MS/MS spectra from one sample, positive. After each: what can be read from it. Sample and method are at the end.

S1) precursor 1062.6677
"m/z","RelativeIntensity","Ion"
"320.2316","1887","C16H31N3NaO2+"
"391.2684","3469",""
"481.2612","2507",""
"594.3492","1735",""
"707.4293","2278",""
"746.5000","1724",""
"818.4871","1770",""
"836.4894","1566",""
"949.5825","1888","C46H82N6NaO13+"
"1062.6654","10000","precursor"
Composition C52H93N7NaO14+; not identified further. Likely class: Carboxylic acids and derivatives. RT = 6.0 min

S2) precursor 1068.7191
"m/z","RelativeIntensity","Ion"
"84.0449","1794","C4H6NO+"
"86.0969","10000","C5H12N+"
"102.0554","3093","C4H8NO2+"
"199.1807","2324","C11H23N2O+"
"201.1232","1329","C9H17N2O3+"
"227.1749","2435",""
"254.2479","1854","C16H32NO+"
"384.2743","5293","C21H38NO5+"
"441.2695","1320","C20H41O10+"
"497.3583","2986",""
Precursor ion composition C54H98N7O14+; no structure assigned. RT = 6.1 min

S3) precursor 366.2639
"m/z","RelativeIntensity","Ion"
"60.0451","4167","C2H6NO+"
"67.0547","1039","C5H7+"
"81.0702","1426","C6H9+"
"88.0396","1416","C3H6NO2+"
"93.0703","1448","C7H9+"
"95.0859","1145","C7H11+"
"106.0501","10000","C3H8NO3+"
"121.1011","949","C9H13+"
"131.0855","815","C10H11+"
"135.1158","816",""
Likely formula C21H35NO4 ([M+H]+, ion C21H36NO4+). Likely class: Carboxylic acids and derivatives. RT = 5.0 min

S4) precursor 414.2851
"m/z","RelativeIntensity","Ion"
"56.0500","1941","C3H6N+"
"69.0700","740","C5H9+"
"74.0606","6475","C3H8NO+"
"81.0703","893","C6H9+"
"93.0702","727","C7H9+"
"95.0862","742","C7H11+"
"102.0554","4622","C4H8NO2+"
"120.0657","10000","C4H10NO3+"
"165.1275","772","C11H17O+"
"277.2153","911",""
Likely formula C22H39NO6 ([M+H]+, ion C22H40NO6+). Likely class: Carboxylic acids and derivatives. RT = 4.8 min

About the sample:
The study covers: Botrytis cinerea, Bacillus subtilis
Acquired on: Q Exactive HF
Study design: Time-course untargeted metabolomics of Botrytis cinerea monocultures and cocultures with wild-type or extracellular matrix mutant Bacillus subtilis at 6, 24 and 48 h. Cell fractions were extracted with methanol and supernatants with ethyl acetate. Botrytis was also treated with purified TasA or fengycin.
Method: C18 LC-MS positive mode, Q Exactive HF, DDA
Data set: Botrytis-Bacillus - Interaction
